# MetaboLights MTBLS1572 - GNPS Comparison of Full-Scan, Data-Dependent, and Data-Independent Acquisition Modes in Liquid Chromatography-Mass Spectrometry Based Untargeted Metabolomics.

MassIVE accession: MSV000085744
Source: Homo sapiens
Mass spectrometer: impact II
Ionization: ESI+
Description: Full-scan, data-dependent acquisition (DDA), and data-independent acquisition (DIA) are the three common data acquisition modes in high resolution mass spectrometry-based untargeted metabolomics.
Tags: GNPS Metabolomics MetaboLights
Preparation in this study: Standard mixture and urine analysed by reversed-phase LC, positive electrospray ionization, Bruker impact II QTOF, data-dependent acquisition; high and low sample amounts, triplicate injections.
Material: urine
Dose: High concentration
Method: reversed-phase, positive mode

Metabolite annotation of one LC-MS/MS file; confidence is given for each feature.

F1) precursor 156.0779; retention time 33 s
110.072[999] C5H8N3+ histidine immonium;83.060[207] C4H7N2+ (loss of C2H3NO2);93.045[143] C5H5N2+ (loss of CH5NO2);82.052[126];95.060[118] C5H7N2+ (loss of CH3NO2);111.075[71];81.044[70] C4H5N2+ (loss of C2H5NO2);56.049[66] C3H6N+
What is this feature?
C6H9N3O2, seen as [M+H]+. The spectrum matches histidine, NC(Cc1cnc[nH]1)C(=O)O (MSI level 2). Class: Organic acids and derivatives / Carboxylic acids and derivatives.

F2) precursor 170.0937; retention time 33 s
124.087[999] C6H10N3+ (loss of CH2O2);96.068[634];109.076[354] C6H9N2+ (loss of CH3NO2);81.044[310] C4H5N2+ (loss of C3H7NO2);95.060[234] C5H7N2+ (loss of C2H5NO2);83.060[197] C4H7N2+ (loss of C3H5NO2);97.076[149] C5H9N2+ (loss of C2H3NO2);68.049[136] C4H6N+;56.049[118] C3H6N+;170.092[105] precursor;125.090[61];125.072[57] C6H9N2O+ (loss of CH3NO);126.102[51] C6H12N3+ (loss of CO2);67.042[32];82.052[30]
Best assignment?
Putatively 1-Methyl-L-histidine (C7H11N3O2, [M+H]+): Cn1cnc(CC(N)C(=O)O)c1. Belongs to Organic acids and derivatives / Carboxylic acids and derivatives.

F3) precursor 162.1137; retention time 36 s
103.039[999] C4H7O3+ (loss of C3H9N);60.081[706] C3H10N+;162.112[659] precursor;85.028[432] C4H5O2+ (loss of C3H11NO);102.091[346] C5H12NO+ (loss of C2H4O2);58.065[297] C3H8N+;116.048[102];59.073[73];84.081[65] C5H10N+ (loss of C2H6O3);57.033[63] C3H5O+;62.981[51];45.057[39];104.043[37];61.083[33]
What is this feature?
Ion formula C7H16NO3+; adduct and structure open. Class: Organonitrogen compounds. Confidence 1.00.

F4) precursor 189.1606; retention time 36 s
84.081[999] C5H10N+;130.087[217] C6H12NO2+ (loss of C3H9N);60.081[176] C3H10N+ protonated trimethylamine;56.049[68] C3H6N+;85.084[64];67.054[54] C5H7+;100.075[50];72.081[50];58.065[48];189.159[45] precursor;144.139[32] C8H18NO+ (loss of CH3NO)
Which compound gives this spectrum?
Putatively Nepsilon,nepsilon,nepsilon-trimethyllysine (C9H20N2O2, [M+H]+): O=C([O-])C(N)CCCC[N+](C)(C)C. Compound class: Organic acids and derivatives > Carboxylic acids and derivatives.

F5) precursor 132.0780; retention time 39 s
90.055[999] C3H8NO2+ (loss of CH2N2);132.077[232] precursor;87.055[126] C3H7N2O+ (loss of CH3NO);72.080[116];58.065[104];61.040[101];90.034[85];101.019[79];59.073[62];119.030[60];84.080[59];91.059[56];114.066[56] C4H8N3O+ (loss of H2O);83.009[48];72.056[42];45.054[32]
Identity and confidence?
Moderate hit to Creatine, CN(CC(=O)O)C(=N)N; C4H9N3O2 as [M+H]+. The formula is firmer than the structure. Belongs to Carboxylic acids and derivatives.

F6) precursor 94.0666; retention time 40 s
94.065[999] precursor;79.041[215];52.030[152];51.023[114] C4H3+ (loss of C2H5N);78.034[74] C5H4N+ (loss of CH4);53.038[71] C4H5+ (loss of C2H3N);50.015[70];80.049[41] C5H6N+ (loss of CH2);65.038[37] C5H5+ (loss of CH3N);67.054[35] C5H7+ (loss of HCN)
Which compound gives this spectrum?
Ion formula C6H8N+; adduct and structure open. Class: Pyridines and derivatives. Confidence 0.99.

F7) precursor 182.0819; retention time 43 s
91.054[999] C7H7+ (loss of C2H5NO3);136.076[831] C8H10NO+ (loss of CH2O2);123.044[512] C7H7O2+ (loss of C2H5NO);119.050[362] C8H7O+ (loss of CH5NO2);95.049[289] C6H7O+ (loss of C3H5NO2);107.049[210] C7H7O+ (loss of C2H5NO2);65.038[203] C5H5+;77.039[131] C6H5+;105.045[122];61.039[120];96.044[95];137.079[93];147.044[92] C9H7O2+ (loss of H2O + NH3);69.033[91];92.058[90];107.072[80];124.050[69];165.054[67] C9H9O3+ (loss of NH3);180.101[67];148.040[66];110.060[59];182.080[58] precursor;87.044[45];118.065[45] C8H8N+ (loss of CH2O2 + H2O);138.056[41];120.054[39];92.050[38];79.054[37];122.060[35];166.051[33];117.058[32]
Annotation?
[M+H]+ of C9H11NO3. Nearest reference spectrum Tyrosine, NC(Cc1ccc(O)cc1)C(=O)O; the fit is partial, so an isomer is as likely. Class: Carboxylic acids and derivatives.

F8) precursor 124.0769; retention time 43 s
124.076[999] precursor;96.045[834] C5H6NO+ (loss of C2H4);80.049[300] C5H6N+ (loss of C2H4O);107.073[150];122.097[143];78.034[108] C5H4N+ (loss of C2H6O);81.057[99];92.049[84] C6H6N+ (loss of CH4O);81.045[84];109.052[80];65.038[72] C5H5+ (loss of C2H5NO);68.049[70] C4H6N+ (loss of C3H4O);61.039[61];53.038[60] C4H5+ (loss of C3H5NO);51.023[51] C4H3+ (loss of C3H7NO);108.076[51];83.021[50];97.048[48];95.049[43] C6H7O+ (loss of CH3N);79.054[41] C6H7+ (loss of CH3NO);84.080[36];106.066[34] C7H8N+ (loss of H2O);105.045[34];62.043[33];108.045[31];63.044[30];109.040[29];96.081[26]
Identity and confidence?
Ion formula C7H10NO+; adduct and structure open. Class: Pyridines and derivatives. Confidence 1.00.

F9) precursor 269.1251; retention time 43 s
110.072[999] C5H8N3+ histidine immonium;156.077[399] C6H10N3O2+;72.044[176] C3H6NO+;136.062[124];114.055[96] C5H8NO2+;83.060[93] C4H7N2+;139.051[75];93.045[69] C5H5N2+;111.075[58];95.061[57] C5H7N2+;114.066[50];122.024[42];55.018[41] C3H3O+;96.044[39];157.080[30]
What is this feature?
Putatively N-Acetyl-L-carnosine (C11H16N4O4, [M+H]+): C(C)(=O)NCCC(=O)NC(Cc1cnc[nH]1)C(=O)O Stereochemistry is not determined. Belongs to Organic acids and derivatives / Peptidomimetics.

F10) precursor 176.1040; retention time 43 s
114.066[999] C4H8N3O+ (loss of C2H6O2);116.071[117];72.081[107] C4H10N+;115.070[101];70.065[69] C4H8N+;71.049[54] C4H7O+;130.098[52] C5H12N3O+ (loss of CH2O2);86.071[45] C3H8N3+ (loss of C3H6O3);84.081[40];55.054[37]
What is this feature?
C6H14N3O3+; most likely C6H13N3O3 as [M+H]+. No structure assigned. Confidence 0.98.
Chance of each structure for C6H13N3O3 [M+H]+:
  CN(CC(=O)OCCO)C(=N)N (in silico): 14%
  5-Guanidino-2-hydroxypentanoic acid, N=C(N)NCCCC(O)C(=O)O: 3%
  something else: 83%

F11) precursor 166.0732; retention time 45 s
166.072[999] precursor;124.051[539] C5H6N3O+ (loss of CH2N2);149.046[451] C6H5N4O+ (loss of NH3);141.041[212];55.029[120] C2H3N2+;69.045[107] C3H5N2+ (loss of C3H3N3O);70.040[107];152.010[106];67.029[105] C3H3N2+ (loss of C3H5N3O);123.045[99];95.049[95];79.029[90] C4H3N2+ (loss of C2H5N3O);126.030[87];122.060[86];53.013[84] C2HN2+;123.067[83] C5H7N4+ (loss of HNCO);96.019[80] C3H2N3O+ (loss of C3H6N2);150.053[75];81.045[72] C4H5N2+ (loss of C2H3N3O);69.008[71] C2HN2O+ (loss of C4H7N3);95.060[61] C5H7N2+ (loss of CHN3O);120.081[60];78.033[58];96.055[58] C4H6N3+ (loss of C2H2N2O);68.024[57];94.040[56] C4H4N3+ (loss of C2H4N2O);96.045[55];123.056[53];107.025[52] C5H3N2O+ (loss of CH5N3);98.036[52] C3H4N3O+ (loss of C3H4N2);119.049[52];91.054[50];107.073[50];100.075[49];110.035[46] C4H4N3O+ (loss of C2H4N2);54.033[44] C3H4N+
Which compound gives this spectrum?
C6H8N5O+; most likely C6H7N5O as [M+H]+. No structure assigned. Confidence 1.00.
Chance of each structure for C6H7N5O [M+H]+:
  7-MeG, Cn1cnc2nc(N)nc(O)c21: 48%
  9-Methylguanine, Cn1cnc2c(O)nc(N)nc21: 6%
  1,6-diamino-5H-imidazo[4,5-c]pyridin-4-one, Nc1cc2c(ncn2N)c(=O)[nH]1: 4%
  5-amino-3-methyl-2,6-dihydropyrazolo[4,3-d]pyrimidin-7-one, Cc1[nH]nc2c(=O)[nH]c(N)nc12: 4%
  something else: 38%

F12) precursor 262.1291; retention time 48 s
85.028[999] C4H5O2+;99.044[257] C5H7O2+;114.066[168];60.080[107] C3H10N+;59.049[103] C3H7O+;145.050[89] C6H9O4+;260.148[74];84.080[68] C5H10N+;144.102[53] C7H14NO2+;71.049[49] C4H7O+;84.044[45] C4H6NO+;57.033[40] C3H5O+;86.031[35];132.066[31]
Identity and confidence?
Lipid: CAR 4:1;O2 (C11H19NO6, [M+H]+). Only the carbons, unsaturation and extra oxygens of the chain are known.

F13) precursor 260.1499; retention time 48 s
85.028[999] C4H5O2+;99.044[363] C5H7O2+;114.066[217];60.080[103] C3H10N+;145.050[90] C6H9O4+;144.102[84] C7H14NO2+;260.148[77] precursor;84.080[66] C5H10N+;71.049[66] C4H7O+;59.049[59] C3H7O+;126.066[49];132.066[34];117.054[34];84.044[33];86.032[33]
Which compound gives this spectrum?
acylcarnitine; CAR 5:1;O; C12H21NO5; [M+H]+.

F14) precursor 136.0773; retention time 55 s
91.054[999] C7H7+ (loss of CH3NO);94.065[784] C6H8N+ (loss of C2H2O);92.049[739] C6H6N+ (loss of C2H4O);136.076[685] precursor;110.060[478] C6H8NO+ (loss of C2H2);65.038[421] C5H5+ (loss of C3H5NO);79.041[281];78.033[271] C5H4N+ (loss of C3H6O);121.065[218];80.049[189] C5H6N+ (loss of C3H4O);51.022[185] C4H3+ (loss of C4H7NO);53.038[184] C4H5+ (loss of C4H5NO);93.057[179];96.044[167] C5H6NO+ (loss of C3H4);68.997[148];77.039[125] C6H5+ (loss of C2H5NO);108.044[120] C6H6NO+ (loss of C2H4);119.049[115] C8H7O+ (loss of NH3);67.042[114];121.040[111];105.045[109];76.076[107];71.049[106] C4H7O+ (loss of C4H3N);52.030[102];53.002[102] C3HO+ (loss of C5H9N);66.034[99] C4H4N+ (loss of C4H6O);107.049[95] C7H7O+ (loss of CH3N);93.046[91];103.055[90];66.046[86];56.964[82]
What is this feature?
Ion formula C8H10NO+; adduct and structure open. May be an in-source fragment. Confidence 0.97.

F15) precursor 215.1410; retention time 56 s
72.080[999] C4H10N+;70.065[407] C4H8N+;85.028[335] C4H5O2+;153.066[141] C7H9N2O2+ (loss of C3H10O);112.075[108] C6H10NO+;73.084[52];84.080[44] C5H10N+;116.071[40] C5H10NO2+ (loss of C5H9NO);57.033[33]
What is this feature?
C10H19N2O3+; most likely C10H18N2O3 as [M+H]+. No structure assigned. Class: Carboxylic acids and derivatives. Confidence 0.92.
Chance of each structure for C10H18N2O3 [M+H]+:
  1-[2-(propylamino)acetyl]pyrrolidine-2-carboxylic acid, CCCNCC(=O)N1CCCC1C(=O)O: 7%
  Valylproline, CC(C)C(N)C(=O)N1CCCC1C(=O)O: 5%
  1-[2-(propan-2-ylamino)acetyl]pyrrolidine-2-carboxylic acid, CC(C)NCC(=O)N1CCCC1C(=O)O: 4%
  something else: 84%

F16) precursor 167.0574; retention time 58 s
110.035[999] C4H4N3O+ (loss of C2H3NO);167.056[393] precursor;55.029[296] C2H3N2+;124.051[189] C5H6N3O+ (loss of HNCO);95.049[82];123.044[65];82.040[64] C3H4N3+ (loss of C3H3NO2);111.038[56];124.087[50];61.040[43];149.046[38];100.076[37];67.029[36];77.038[35];122.060[34];105.045[32];84.960[31];69.045[31]
Identity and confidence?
C6H7N4O2+; most likely C6H6N4O2 as [M+H]+. No structure assigned. Confidence 0.95.
Chance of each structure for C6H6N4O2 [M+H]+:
  1-Methylxanthine, Cn1c(=O)[nH]c2nc[nH]c2c1=O: 9%
  5-hydroxy-4,7-dihydro-1H-imidazo[4,5-e][1,4]diazepin-8-one, O=C1NC=C(O)Nc2nc[nH]c21: 5%
  something else: 86%

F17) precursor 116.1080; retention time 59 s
98.097[999] C6H12N+ (loss of H2O);99.104[460];116.107[285] precursor;84.080[253] C5H10N+ (loss of CH4O);70.065[192] C4H8N+ (loss of C2H6O);58.065[94] C3H8N+ (loss of C3H6O);114.066[49];55.054[46] C4H7+ (loss of C2H7NO);100.107[39];72.081[37];45.053[33]
What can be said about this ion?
Ion formula C6H14NO+; adduct and structure open. Confidence 0.92.

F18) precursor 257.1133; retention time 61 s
114.066[999];85.028[499] C4H5O2+;112.051[457];108.045[346] C6H6NO+;99.044[309] C5H7O2+;125.071[294] C6H9N2O+;257.111[293] precursor;71.049[124] C4H7O+;240.087[115] C11H14NO5+ (loss of NH3);82.066[112] C5H8N+;144.102[104] C7H14NO2+;100.022[80];80.049[75] C5H6N+;81.056[71];127.050[59] C5H7N2O2+;84.081[55] C5H10N+;60.080[50] C3H10N+;146.027[50];84.045[48] C4H6NO+;109.051[47];70.065[45] C4H8N+;69.034[44] C4H5O+;95.024[44] C4H3N2O+;196.072[41];86.072[41];116.106[41] C6H14NO+
Annotation?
C11H17N2O5+; most likely C11H16N2O5 as [M+H]+. No structure assigned. Confidence 0.86.
Chance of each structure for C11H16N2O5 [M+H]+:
  1-(beta-Ribofuranosyl)-1,4-dihydronicotinamide, NC(=O)C1=CN(C2OC(CO)C(O)C2O)C=CC1: 49%
  something else: 51%
